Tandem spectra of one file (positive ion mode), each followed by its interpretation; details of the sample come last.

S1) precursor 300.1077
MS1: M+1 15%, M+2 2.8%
58.0657 : 3%, 60.0813 : 10% C3H10N+, 84.0813 : 6% C5H10N+, 85.0289 : 100% C4H5O2+, 95.0132 : 6% C5H3O2+, 139.0025 : 8%, 144.1020 : 4% C7H14NO2+ (loss of C6H4O5), 241.0343 : 6% C10H9O7+ (loss of C3H9N), 300.1079 : 76% C13H18NO7+ (precursor)
Assignment: Ion formula C13H18NO7+; adduct and structure open. Likely class: Furans. Observed at 2.7 min. CE 57.

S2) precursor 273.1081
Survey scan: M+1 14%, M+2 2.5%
95.0607 : 19% C5H7N2+ (loss of C6H10O6), 96.0686 : 15%, 141.0659 : 100% C6H9N2O2+ (loss of C5H8O4), 273.1082 : 9% C11H17N2O6+ (precursor)
Assignment: Best ion formula, uncertain: C11H17N2O6+. Observed at 2.7 min. CE 57.

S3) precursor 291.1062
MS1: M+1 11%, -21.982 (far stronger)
132.0537 : 5% C5H7N3Na+ (loss of C6H9NO4), 146.0818 : 3%, 154.0475 : 100% C5H9NNaO3+ (loss of C6H7N3O), 291.1070 : 94% C11H16N4NaO4+ (precursor)
Assignment: Ion C11H16N4NaO4+, likely [M+Na]+ of C11H16N4O4; structure open. Observed at 2.7 min. CE 57.
Ranked candidates for C11H16N4O4 [M+Na]+: 0.21 N-Acetyl-L-carnosine, CC(=O)NCCC(=O)NC(Cc1cnc[nH]1)C(=O)O; 0.05 Hydroxyprolyl-Histidine, O=C(O)C(Cc1cnc[nH]1)NC(=O)C1CC(O)CN1; 0.74 other

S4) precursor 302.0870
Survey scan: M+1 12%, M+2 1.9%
126.0551 : 100% C6H8NO2+ (loss of C6H8O6), 302.0871 : 6% C12H16NO8+ (precursor)
Assignment: Ion formula C12H16NO8+; adduct and structure open. Likely class: Organooxygen compounds. Observed at 2.8 min. CE 57.

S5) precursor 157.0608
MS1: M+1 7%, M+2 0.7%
81.0452 : 6% C4H5N2+ (loss of C2H4O3), 82.0530 : 32%, 83.0609 : 23% C4H7N2+ (loss of C2H2O3), 111.0556 : 100% C5H7N2O+ (loss of CH2O2), 157.0609 : 34% C6H9N2O3+ (precursor)
Assignment: Ion formula C6H9N2O3+; adduct and structure open. Likely class: Azoles. Observed at 2.8 min. CE 57.

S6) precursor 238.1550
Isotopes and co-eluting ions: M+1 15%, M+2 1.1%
67.0547 : 3%, 80.0499 : 4% C5H6N+ (loss of C7H14N2O2), 81.0577 : 9%, 82.0656 : 3%, 84.0812 : 15% C5H10N+ (loss of C7H10N2O2), 86.0968 : 3%, 93.0577 : 4%, 94.0654 : 7% C6H8N+ (loss of C6H12N2O2), 95.0733 : 3%, 108.0684 : 16% C6H8N2+•, 109.0763 : 14% C6H9N2+ (loss of C6H11NO2), 121.0762 : 17% C7H9N2+ (loss of C5H11NO2), 122.0840 : 3%, 125.0472 : 6%, 135.0917 : 6% C8H11N2+ (loss of C4H9NO2), 193.1336 : 81% C11H17N2O+ (loss of CH3NO), 238.1549 : 100% C12H20N3O2+ (precursor)
Assignment: Ion formula C12H20N3O2+; adduct and structure open. Likely class: Carboxylic acids and derivatives. Observed at 2.8 min. CE 57.

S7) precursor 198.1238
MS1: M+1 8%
55.0548 : 3%, 60.0814 : 23% C3H10N+ (loss of C6H6N2O2), 68.0500 : 22% C4H6N+ (loss of C5H10N2O2), 95.0607 : 100% C5H7N2+ (loss of C4H9NO2), 154.1339 : 35% C8H16N3+ (loss of CO2), 198.1239 : 17% C9H16N3O2+ (precursor)
Assignment: Ion formula C9H16N3O2+; adduct and structure open. Likely class: Carboxylic acids and derivatives. Observed at 2.8 min. CE 57.

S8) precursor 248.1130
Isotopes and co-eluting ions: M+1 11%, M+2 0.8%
57.0341 : 3% C3H5O+ (loss of C7H13NO5), 58.0657 : 8% C3H8N+ dimethyliminium, 59.0735 : 4%, 60.0814 : 18% C3H10N+ protonated trimethylamine, 84.0812 : 5%, 85.0288 : 81% C4H5O2+ acylcarnitine marker, 103.0395 : 3%, 144.1020 : 11% C7H14NO2+ (loss of C3H4O4), 204.1236 : 3% C9H18NO4+ (loss of CO2), 248.1129 : 100% C10H18NO6+ (precursor)
Assignment: Neutral formula C10H17NO6 ([M+H]+); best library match Malonylcarnitine, SMILES C[N+](C)(C)CC(CC(=O)[O-])OC(=O)CC(=O)O. Class: Lipids and lipid-like molecules / Fatty Acyls. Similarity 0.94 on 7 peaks. Observed at 2.8 min. CE 57.

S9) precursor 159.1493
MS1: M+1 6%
55.0548 : 25% C4H7+ (loss of C4H12N2O), 60.0814 : 21% C3H10N+ (loss of C5H9NO), 72.0450 : 9% C3H6NO+ (loss of C5H13N), 83.0496 : 100% C5H7O+ (loss of C3H12N2), 100.0761 : 87% C5H10NO+ (loss of C3H9N), 159.1493 : 26% C8H19N2O+ (precursor)
Assignment: Ion formula C8H19N2O+; adduct and structure open. Observed at 2.8 min. CE 57.
Ranked candidates for C8H19N2O [M]+: 0.07 (5-amino-5-oxopentyl)-trimethylazanium, C[N+](C)(C)CCCCC(N)=O; 0.04 (5-amino-5-oxopentan-2-yl)-trimethylazanium, CC(CCC(N)=O)[N+](C)(C)C; 0.03 CC(CC(N)=O)C[N+](C)(C)C (in silico); 0.86 other

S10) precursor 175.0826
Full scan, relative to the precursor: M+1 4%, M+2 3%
55.0295 : 3%, 60.0562 : 100%, 70.0294 : 16% C3H4NO+ (loss of C2H7N3O2), 74.0243 : 7% C2H4NO2+ (loss of C3H7N3O), 76.0398 : 6% C2H6NO2+ (loss of C3H5N3O), 84.0449 : 5% C4H6NO+ (loss of CH5N3O2), 84.0563 : 5% C3H6N3+ (loss of C2H5NO3), 85.0402 : 4% C3H5N2O+ (loss of C2H6N2O2), 87.0557 : 58% C3H7N2O+ (loss of C2H4N2O2), 88.0396 : 6% C3H6NO2+ (loss of C2H5N3O), 98.0242 : 8% C4H4NO2+ (loss of CH7N3O), 98.0355 : 4%, 98.9847 : 20%, 99.0079 : 11%, 100.0508 : 31% C3H6N3O+ (loss of C2H5NO2), 101.0348 : 3%, 112.0509 : 21% C4H6N3O+ (loss of CH5NO2), 114.0556 : 4%, 115.0507 : 6% C4H7N2O2+ (loss of CH4N2O), 116.0347 : 17% C4H6NO3+ (loss of CH5N3), 116.0454 : 4%, 130.0611 : 16% C4H8N3O2+ (loss of CH3NO), 133.0611 : 10% C4H9N2O3+ (loss of CH2N2), 140.0456 : 9% C5H6N3O2+ (loss of H2O + NH3), 157.0607 : 5%, 158.0561 : 47% C5H8N3O3+ (loss of NH3), 175.0835 : 50% C5H11N4O3+ (precursor)
Assignment: Ion C5H11N4O3+, likely [M+H]+ of C5H10N4O3; structure open. Likely class: Carboxylic acids and derivatives. Observed at 2.8 min. CE 57.
Ranked candidates for C5H10N4O3 [M+H]+: 0.14 N=C(N)NC(CC(N)=O)C(=O)O (in silico); 0.08 N=C(N)NC(=O)CC(N)C(=O)O (in silico); 0.78 other

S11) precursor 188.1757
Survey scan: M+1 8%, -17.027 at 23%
58.0658 : 4% C3H8N+ (loss of C6H14N2O), 72.0450 : 4% C3H6NO+ (loss of C6H16N2), 72.0813 : 100% C4H10N+ (loss of C5H12N2O), 84.0813 : 3% C5H10N+ (loss of C4H12N2O), 100.0761 : 67% C5H10NO+ (loss of C4H12N2), 117.1025 : 9% C5H13N2O+ (loss of C4H9N), 171.1493 : 26% C9H19N2O+ (loss of NH3), 188.1759 : 32% C9H22N3O+ (precursor)
Assignment: Level 2: N1-Acetylspermidine | C9H21N3O | [M+H]+ | C(CN)CCNCCCNC(C)=O. (Organic acids and derivatives > Carboximidic acids and derivatives). Observed at 2.8 min. CE 57.

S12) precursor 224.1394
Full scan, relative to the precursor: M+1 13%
56.0499 : 5% C3H6N+ (loss of C8H12N2O2), 67.0420 : 5%, 67.0546 : 5% C5H7+ (loss of C6H11N3O2), 68.0499 : 3%, 74.0603 : 3% C3H8NO+ (loss of C8H10N2O), 78.0343 : 3%, 79.0420 : 3%, 80.0498 : 4% C5H6N+ (loss of C6H12N2O2), 84.0813 : 25% C5H10N+ (loss of C6H8N2O2), 86.0602 : 5% C4H8NO+ (loss of C7H10N2O), 86.0966 : 3%, 94.0530 : 9% C5H6N2+•, 95.0608 : 18% C5H7N2+ (loss of C6H11NO2), 107.0608 : 13% C6H7N2+ (loss of C5H11NO2), 121.0759 : 4% C7H9N2+ (loss of C4H9NO2), 161.1076 : 5% C10H13N2+ (loss of CH5NO2), 179.1179 : 80% C10H15N2O+ (loss of CH3NO), 188.0920 : 3%, 206.1026 : 12%, 224.1394 : 100% C11H18N3O2+ (precursor)
Assignment: Best ion formula, uncertain: C11H18N3O2+. Observed at 2.8 min. CE 57.

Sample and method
Instrument: Thermo Q Exactive HF hybrid Orbitrap
Preparation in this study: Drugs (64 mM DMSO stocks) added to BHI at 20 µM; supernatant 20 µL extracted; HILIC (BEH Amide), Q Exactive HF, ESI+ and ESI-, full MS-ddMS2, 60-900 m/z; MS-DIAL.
Sample: material: bacterial growth medium; run type: medium control; medium: Brain Heart Infusion; chromatography: HILIC; ACQUITY UPLC BEH Amide (150 x 2.1mm,1.7um)
Dataset: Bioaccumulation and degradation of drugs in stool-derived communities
